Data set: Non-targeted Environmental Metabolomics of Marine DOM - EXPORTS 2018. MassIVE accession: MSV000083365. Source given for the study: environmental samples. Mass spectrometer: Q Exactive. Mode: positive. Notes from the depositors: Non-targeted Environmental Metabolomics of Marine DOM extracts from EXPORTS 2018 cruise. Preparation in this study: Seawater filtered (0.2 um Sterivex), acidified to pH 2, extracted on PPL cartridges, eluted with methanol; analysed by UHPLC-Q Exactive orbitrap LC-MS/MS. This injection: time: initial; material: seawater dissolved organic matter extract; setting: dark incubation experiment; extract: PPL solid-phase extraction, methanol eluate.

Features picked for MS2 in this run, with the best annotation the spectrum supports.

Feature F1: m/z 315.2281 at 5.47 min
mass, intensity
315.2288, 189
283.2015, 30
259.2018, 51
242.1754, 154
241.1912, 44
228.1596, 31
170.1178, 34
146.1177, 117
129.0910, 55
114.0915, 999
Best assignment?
Likely formula C16H30N2O4 ([M+H]+, ion C16H31N2O4+). Likely class: Fatty Acyls. Confidence 0.98.
Ranked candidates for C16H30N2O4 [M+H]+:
CCC(=O)NCCCCCC(=O)NCCCCCC(=O)OC (in silico): 13%
none of these: 87%
Peak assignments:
114.0915: C6H12NO+
129.0910: C7H13O2+
146.1177: C7H16NO2+
241.1912: C13H25N2O2+
242.1754: C13H24NO3+
259.2018: C13H27N2O3+
315.2288: precursor

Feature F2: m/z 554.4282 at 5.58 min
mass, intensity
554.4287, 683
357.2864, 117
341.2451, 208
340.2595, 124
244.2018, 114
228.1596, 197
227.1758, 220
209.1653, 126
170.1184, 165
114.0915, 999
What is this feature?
Likely formula C29H55N5O5 ([M+H]+, ion C29H56N5O5+). Confidence 0.90.
Peak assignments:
114.0915: C6H12NO+
170.1184: C9H16NO2+
209.1653: C12H21N2O+
227.1758: C12H23N2O2+
228.1596: C12H22NO3+
244.2018: C12H26N3O2+
340.2595: C18H34N3O3+
357.2864: C18H37N4O3+
554.4287: precursor

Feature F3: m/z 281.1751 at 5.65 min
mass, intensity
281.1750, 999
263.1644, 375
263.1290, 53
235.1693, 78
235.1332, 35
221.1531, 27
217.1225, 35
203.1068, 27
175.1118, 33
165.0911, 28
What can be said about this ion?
Likely formula C16H24O4 ([M+H]+, ion C16H25O4+). Confidence 0.84.
Peak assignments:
165.0911: C10H13O2+
175.1118: C12H15O+
203.1068: C13H15O2+
217.1225: C14H17O2+
221.1531: C14H21O2+
235.1332: C14H19O3+
235.1693: C15H23O2+
263.1644: C16H23O3+
281.1750: precursor

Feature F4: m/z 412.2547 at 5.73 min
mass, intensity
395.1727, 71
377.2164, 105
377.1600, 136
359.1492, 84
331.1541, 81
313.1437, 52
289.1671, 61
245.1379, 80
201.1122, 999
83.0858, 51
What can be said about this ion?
Likely formula C18H34O9 ([M+NH4]+, ion C18H38NO9+). Confidence 0.90.
Ranked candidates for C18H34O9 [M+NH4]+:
O=C(O)CCCCCCC(=O)OCCOCCOCCOCCOCCO (in silico): 13%
none of these: 87%
Peak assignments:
83.0858: C6H11+
201.1122: C10H17O4+
377.2164: C18H33O8+

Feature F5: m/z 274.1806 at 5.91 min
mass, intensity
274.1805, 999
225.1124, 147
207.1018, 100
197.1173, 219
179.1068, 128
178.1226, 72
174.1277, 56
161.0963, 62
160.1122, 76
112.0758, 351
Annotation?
Composition C17H24NO2+; not identified further. Confidence 0.91.
Peak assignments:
112.0758: C6H10NO+
160.1122: C11H14N+
161.0963: C11H13O+
174.1277: C12H16N+
178.1226: C11H16NO+
179.1068: C11H15O2+
274.1805: precursor

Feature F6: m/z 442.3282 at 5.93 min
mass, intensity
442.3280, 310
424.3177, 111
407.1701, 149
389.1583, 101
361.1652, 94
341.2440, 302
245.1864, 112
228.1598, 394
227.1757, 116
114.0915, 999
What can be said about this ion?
Likely formula C23H43N3O5 ([M+H]+, ion C23H44N3O5+). Likely class: Fatty Acyls. Confidence 0.96.
Peak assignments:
114.0915: C6H12NO+
227.1757: C12H23N2O2+
228.1598: C12H22NO3+
245.1864: C12H25N2O3+
341.2440: C18H33N2O4+
424.3177: C23H42N3O4+
442.3280: precursor

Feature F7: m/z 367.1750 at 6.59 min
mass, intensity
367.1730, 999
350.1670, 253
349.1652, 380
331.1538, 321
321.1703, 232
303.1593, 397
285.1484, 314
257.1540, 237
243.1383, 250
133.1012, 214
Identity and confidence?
Not annotated.

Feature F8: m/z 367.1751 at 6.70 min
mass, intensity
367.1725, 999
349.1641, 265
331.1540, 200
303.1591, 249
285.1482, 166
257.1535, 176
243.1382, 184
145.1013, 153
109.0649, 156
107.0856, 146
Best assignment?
No confident match or formula.

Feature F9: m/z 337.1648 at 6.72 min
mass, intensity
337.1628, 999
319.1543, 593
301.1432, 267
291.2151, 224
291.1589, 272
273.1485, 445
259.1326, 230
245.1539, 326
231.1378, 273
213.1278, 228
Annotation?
Unassigned.

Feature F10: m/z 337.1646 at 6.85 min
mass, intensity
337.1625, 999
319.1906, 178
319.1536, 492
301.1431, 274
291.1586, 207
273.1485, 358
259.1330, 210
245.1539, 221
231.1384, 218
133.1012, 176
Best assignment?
Unknown.

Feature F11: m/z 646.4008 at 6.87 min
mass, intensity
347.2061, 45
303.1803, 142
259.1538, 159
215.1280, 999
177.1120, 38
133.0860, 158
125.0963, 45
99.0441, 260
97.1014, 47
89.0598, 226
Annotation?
Likely formula C29H56O14 ([M+NH4]+, ion C29H60NO14+). Confidence 0.98.
Ranked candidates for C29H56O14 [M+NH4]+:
O=C(O)CCCCCCCC(=O)OCCOCCOCCOCCOCCOCCOCCOCCOCCOCCO (in silico): 16%
none of these: 84%
Peak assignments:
89.0598: C4H9O2+
97.1014: C7H13+
99.0441: C5H7O2+
125.0963: C8H13O+
133.0860: C6H13O3+
215.1280: C11H19O4+
259.1538: C13H23O5+
303.1803: C15H27O6+
347.2061: C17H31O7+

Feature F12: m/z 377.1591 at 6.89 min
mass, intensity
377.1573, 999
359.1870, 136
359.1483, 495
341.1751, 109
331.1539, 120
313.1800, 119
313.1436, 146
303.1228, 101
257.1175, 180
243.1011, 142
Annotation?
Unknown.

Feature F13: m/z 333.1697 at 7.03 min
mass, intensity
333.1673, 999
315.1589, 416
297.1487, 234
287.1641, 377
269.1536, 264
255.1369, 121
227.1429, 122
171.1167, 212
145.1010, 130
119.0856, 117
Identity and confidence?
No confident match or formula.

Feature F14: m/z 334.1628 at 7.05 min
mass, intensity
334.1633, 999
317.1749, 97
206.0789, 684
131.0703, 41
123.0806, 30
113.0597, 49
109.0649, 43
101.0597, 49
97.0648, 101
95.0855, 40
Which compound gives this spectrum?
Composition C16H25NNaO5+; not identified further. This ion alone may not settle the call. Confidence 0.94.
Peak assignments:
95.0855: C7H11+
97.0648: C6H9O+
101.0597: C5H9O2+
109.0649: C7H9O+
113.0597: C6H9O2+
131.0703: C6H11O3+
206.0789: C9H13NNaO3+
334.1633: precursor

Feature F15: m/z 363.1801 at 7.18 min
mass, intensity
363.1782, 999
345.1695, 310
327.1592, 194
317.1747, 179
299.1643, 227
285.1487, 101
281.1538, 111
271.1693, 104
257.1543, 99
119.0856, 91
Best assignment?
No confident match or formula.

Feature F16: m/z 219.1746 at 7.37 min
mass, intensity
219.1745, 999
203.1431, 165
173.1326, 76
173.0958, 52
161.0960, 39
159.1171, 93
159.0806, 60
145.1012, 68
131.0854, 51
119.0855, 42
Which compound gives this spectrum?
Composition C15H23O+; not identified further. Confidence 1.00.
Peak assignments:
119.0855: C9H11+
131.0854: C10H11+
145.1012: C11H13+
159.1171: C12H15+
161.0960: C11H13O+
173.1326: C13H17+
203.1431: C14H19O+
219.1745: precursor

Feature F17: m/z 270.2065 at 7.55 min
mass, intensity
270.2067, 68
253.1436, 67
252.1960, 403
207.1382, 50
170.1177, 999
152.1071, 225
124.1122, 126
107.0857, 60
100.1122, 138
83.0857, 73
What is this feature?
Likely formula C15H27NO3 ([M+H]+, ion C15H28NO3+). Confidence 0.97.
Peak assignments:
83.0857: C6H11+
100.1122: C6H14N+
107.0857: C8H11+
124.1122: C8H14N+
152.1071: C9H14NO+
170.1177: C9H16NO2+
207.1382: C13H19O2+
252.1960: C15H26NO2+
270.2067: precursor

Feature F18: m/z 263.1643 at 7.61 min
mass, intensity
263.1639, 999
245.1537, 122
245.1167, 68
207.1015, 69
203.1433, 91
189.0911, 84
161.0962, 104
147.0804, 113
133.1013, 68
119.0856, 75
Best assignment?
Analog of Damsin (C=C1C(=O)OC2C1CCC(C)C1CCC(=O)C12C); mass difference +14.0157, +CH2. Formula C16H22O3, [M+H]+. The link is tentative.
Peak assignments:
119.0856: C9H11+
133.1013: C10H13+
147.0804: C10H11O+
161.0962: C11H13O+
189.0911: C12H13O2+
203.1433: C14H19O+
245.1537: C16H21O2+
263.1639: precursor

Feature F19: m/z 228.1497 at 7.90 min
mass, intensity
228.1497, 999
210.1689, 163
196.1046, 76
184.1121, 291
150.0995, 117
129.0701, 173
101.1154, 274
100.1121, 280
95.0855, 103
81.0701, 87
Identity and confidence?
Composition C14H18N3+; not identified further. Confidence 0.93.
Peak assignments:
81.0701: C6H9+
95.0855: C7H11+
100.1121: C6H14N+
129.0701: C10H9+
184.1121: C13H14N+
228.1497: precursor

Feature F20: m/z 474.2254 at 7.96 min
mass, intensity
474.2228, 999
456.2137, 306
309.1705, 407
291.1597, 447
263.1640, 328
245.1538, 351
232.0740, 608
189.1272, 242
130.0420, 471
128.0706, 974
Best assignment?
Best formula C22H36NO8P as [M+H]+; not identified further.
Peak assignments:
128.0706: C6H10NO2+
189.1272: C13H17O+
232.0740: C9H15NO4P+
245.1538: C16H21O2+
263.1640: C16H23O3+
291.1597: C17H23O4+
309.1705: C17H25O5+
456.2137: C22H35NO7P+
474.2228: precursor

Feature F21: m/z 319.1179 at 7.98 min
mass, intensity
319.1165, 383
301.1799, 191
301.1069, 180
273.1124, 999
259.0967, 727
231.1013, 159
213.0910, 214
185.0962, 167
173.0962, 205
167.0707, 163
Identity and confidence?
Likely formula C17H18O6 ([M+H]+, ion C17H19O6+). Confidence 0.84.
Peak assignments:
167.0707: C9H11O3+
173.0962: C12H13O+
185.0962: C13H13O+
213.0910: C14H13O2+
231.1013: C14H15O3+
259.0967: C15H15O4+
273.1124: C16H17O4+
301.1069: C17H17O5+
319.1165: precursor

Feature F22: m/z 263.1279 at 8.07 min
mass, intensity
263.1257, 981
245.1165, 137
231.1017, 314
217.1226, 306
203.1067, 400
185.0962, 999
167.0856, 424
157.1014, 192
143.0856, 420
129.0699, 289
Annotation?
No annotation.

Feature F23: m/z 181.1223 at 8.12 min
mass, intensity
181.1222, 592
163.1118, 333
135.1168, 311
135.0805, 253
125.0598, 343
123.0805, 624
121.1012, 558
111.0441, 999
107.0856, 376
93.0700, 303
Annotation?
Composition C11H17O2+; not identified further. Confidence 1.00.
Peak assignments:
93.0700: C7H9+
107.0856: C8H11+
111.0441: C6H7O2+
121.1012: C9H13+
125.0598: C7H9O2+
135.0805: C9H11O+
135.1168: C10H15+
163.1118: C11H15O+
181.1222: precursor

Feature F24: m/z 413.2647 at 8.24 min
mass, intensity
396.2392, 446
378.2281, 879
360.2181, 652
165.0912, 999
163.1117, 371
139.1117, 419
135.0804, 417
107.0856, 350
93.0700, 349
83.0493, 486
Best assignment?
Composition C21H37N2O6+; not identified further. Confidence 0.97.
Peak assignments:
83.0493: C5H7O+
93.0700: C7H9+
107.0856: C8H11+
135.0804: C9H11O+
139.1117: C9H15O+
163.1117: C11H15O+
165.0912: C10H13O2+
360.2181: C21H30NO4+
378.2281: C21H32NO5+
396.2392: C21H34NO6+

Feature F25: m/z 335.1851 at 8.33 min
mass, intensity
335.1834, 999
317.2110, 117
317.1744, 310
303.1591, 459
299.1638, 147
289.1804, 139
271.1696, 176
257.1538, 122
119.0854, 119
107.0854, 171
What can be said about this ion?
Not annotated.

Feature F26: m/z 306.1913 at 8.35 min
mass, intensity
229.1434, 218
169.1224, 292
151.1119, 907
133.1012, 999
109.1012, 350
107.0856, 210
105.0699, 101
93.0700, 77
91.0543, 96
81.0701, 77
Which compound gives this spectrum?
Likely formula C14H24O6 ([M+NH4]+, ion C14H28NO6+). Confidence 0.98.
Peak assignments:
81.0701: C6H9+
91.0543: C7H7+
93.0700: C7H9+
105.0699: C8H9+
107.0856: C8H11+
109.1012: C8H13+
133.1012: C10H13+
151.1119: C10H15O+
169.1224: C10H17O2+
229.1434: C12H21O4+

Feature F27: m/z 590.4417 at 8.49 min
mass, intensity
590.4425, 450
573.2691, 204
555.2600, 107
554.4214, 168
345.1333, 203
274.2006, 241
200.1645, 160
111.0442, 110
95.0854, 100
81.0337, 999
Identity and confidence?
Composition C35H60NO6+; not identified further. Confidence 0.95.
Peak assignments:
81.0337: C5H5O+
95.0854: C7H11+
111.0442: C6H7O2+
200.1645: C11H22NO2+
274.2006: C14H28NO4+
554.4214: C35H56NO4+
590.4425: precursor

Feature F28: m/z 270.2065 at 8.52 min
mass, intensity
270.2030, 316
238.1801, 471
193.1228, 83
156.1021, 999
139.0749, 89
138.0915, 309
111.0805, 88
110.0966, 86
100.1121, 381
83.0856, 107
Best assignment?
Likely formula C15H27NO3 ([M+H]+, ion C15H28NO3+). Confidence 0.90.
Peak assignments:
83.0856: C6H11+
100.1121: C6H14N+
110.0966: C7H12N+
111.0805: C7H11O+
138.0915: C8H12NO+
139.0749: C8H11O2+
156.1021: C8H14NO2+
193.1228: C12H17O2+
238.1801: C14H24NO2+

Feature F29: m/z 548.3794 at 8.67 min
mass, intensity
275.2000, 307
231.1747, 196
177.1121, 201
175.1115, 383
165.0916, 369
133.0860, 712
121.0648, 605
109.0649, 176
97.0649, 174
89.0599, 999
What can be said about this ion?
Likely formula C28H50O9 ([M+NH4]+, ion C28H54NO9+). Confidence 0.97.
Peak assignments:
89.0599: C4H9O2+
97.0649: C6H9O+
109.0649: C7H9O+
121.0648: C8H9O+
133.0860: C6H13O3+
165.0916: C10H13O2+
175.1115: C12H15O+
177.1121: C8H17O4+
231.1747: C16H23O+
275.2000: C18H27O2+

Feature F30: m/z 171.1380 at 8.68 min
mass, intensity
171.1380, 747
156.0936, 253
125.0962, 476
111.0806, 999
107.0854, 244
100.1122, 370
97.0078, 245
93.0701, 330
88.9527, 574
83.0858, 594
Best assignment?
Likely formula C10H18O2 ([M+H]+, ion C10H19O2+). Confidence 0.97.
Peak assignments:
83.0858: C6H11+
93.0701: C7H9+
107.0854: C8H11+
111.0806: C7H11O+
125.0962: C8H13O+
171.1380: precursor

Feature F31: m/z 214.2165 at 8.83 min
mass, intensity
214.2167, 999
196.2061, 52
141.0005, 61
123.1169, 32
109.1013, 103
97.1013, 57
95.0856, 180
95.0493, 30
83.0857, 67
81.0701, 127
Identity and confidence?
Composition C13H28NO+; not identified further. Confidence 1.00.
Peak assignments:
81.0701: C6H9+
83.0857: C6H11+
95.0856: C7H11+
97.1013: C7H13+
109.1013: C8H13+
196.2061: C13H26N+
214.2167: precursor

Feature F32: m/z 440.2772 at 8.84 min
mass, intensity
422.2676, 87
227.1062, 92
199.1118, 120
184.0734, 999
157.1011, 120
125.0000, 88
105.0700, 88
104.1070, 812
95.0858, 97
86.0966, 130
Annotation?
[M+H]+ of LPC 12:0, C20H42NO7P (rule-based lipid annotation).
Peak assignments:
86.0966: C5H12N+
95.0858: C7H11+
104.1070: C5H14NO+
105.0700: C8H9+
125.0000: C2H6O4P+
157.1011: C12H13+
184.0734: C5H15NO4P+
199.1118: C14H15O+
227.1062: C15H15O2+
422.2676: C20H41NO6P+

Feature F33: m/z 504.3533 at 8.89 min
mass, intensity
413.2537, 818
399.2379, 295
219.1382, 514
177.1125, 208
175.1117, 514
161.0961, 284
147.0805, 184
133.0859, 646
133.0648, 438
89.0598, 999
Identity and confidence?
Likely formula C26H46O8 ([M+NH4]+, ion C26H50NO8+). Confidence 0.98.
Peak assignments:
89.0598: C4H9O2+
133.0648: C9H9O+
133.0859: C6H13O3+
147.0805: C10H11O+
161.0961: C11H13O+
175.1117: C12H15O+
177.1125: C8H17O4+
219.1382: C14H19O2+

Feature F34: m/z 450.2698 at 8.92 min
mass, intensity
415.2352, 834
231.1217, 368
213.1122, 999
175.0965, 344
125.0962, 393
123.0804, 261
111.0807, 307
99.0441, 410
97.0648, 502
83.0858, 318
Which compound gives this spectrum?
Likely formula C21H36O9 ([M+NH4]+, ion C21H40NO9+). Confidence 0.94.
Peak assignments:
83.0858: C6H11+
97.0648: C6H9O+
99.0441: C5H7O2+
111.0807: C7H11O+
125.0962: C8H13O+
175.0965: C8H15O4+
213.1122: C11H17O4+

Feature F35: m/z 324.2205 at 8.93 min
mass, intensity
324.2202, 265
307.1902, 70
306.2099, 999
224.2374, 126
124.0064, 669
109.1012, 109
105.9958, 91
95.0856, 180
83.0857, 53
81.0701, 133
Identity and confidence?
Likely formula C15H33NO4S ([M+H]+, ion C15H34NO4S+). Likely class: Organic sulfonic acids and derivatives. Confidence 0.97.
Ranked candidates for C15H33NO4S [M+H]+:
CCCCCCCCCCCCC(O)C(N)CS(=O)(=O)O (in silico): 13%
CC(C)CCCCCCCCCC(O)C(N)CS(=O)(=O)O (in silico): 3%
none of these: 84%
Peak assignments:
81.0701: C6H9+
83.0857: C6H11+
95.0856: C7H11+
105.9958: C2H4NO2S+
109.1012: C8H13+
124.0064: C2H6NO3S+
224.2374: C15H30N+
306.2099: C15H32NO3S+
324.2202: precursor

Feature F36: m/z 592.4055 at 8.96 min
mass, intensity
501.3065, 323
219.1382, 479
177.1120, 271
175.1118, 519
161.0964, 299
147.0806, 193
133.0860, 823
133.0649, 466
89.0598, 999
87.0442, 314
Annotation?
Likely formula C30H54O10 ([M+NH4]+, ion C30H58NO10+). Confidence 0.95.
Peak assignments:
87.0442: C4H7O2+
89.0598: C4H9O2+
133.0649: C9H9O+
133.0860: C6H13O3+
147.0806: C10H11O+
161.0964: C11H13O+
175.1118: C12H15O+
177.1120: C8H17O4+
219.1382: C14H19O2+

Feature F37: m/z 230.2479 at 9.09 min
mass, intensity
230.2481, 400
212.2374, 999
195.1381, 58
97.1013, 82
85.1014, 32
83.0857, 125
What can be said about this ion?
Likely formula C14H31NO ([M+H]+, ion C14H32NO+). Confidence 0.98.
Peak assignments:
83.0857: C6H11+
97.1013: C7H13+
212.2374: C14H30N+
230.2481: precursor

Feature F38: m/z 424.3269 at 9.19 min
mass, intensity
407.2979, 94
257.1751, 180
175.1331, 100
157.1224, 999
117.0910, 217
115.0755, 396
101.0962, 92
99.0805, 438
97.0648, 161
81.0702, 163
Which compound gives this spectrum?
Likely formula C21H42O7 ([M+NH4]+, ion C21H46NO7+). Likely class: Organooxygen compounds. Confidence 0.95.
Ranked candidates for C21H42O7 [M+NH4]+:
C=CCOCC(C)OCC(C)OCC(C)OCC(C)OCC(C)OCC(C)O: 41%
none of these: 59%
Peak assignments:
81.0702: C6H9+
97.0648: C6H9O+
99.0805: C6H11O+
101.0962: C6H13O+
115.0755: C6H11O2+
117.0910: C6H13O2+
157.1224: C9H17O2+
175.1331: C9H19O3+
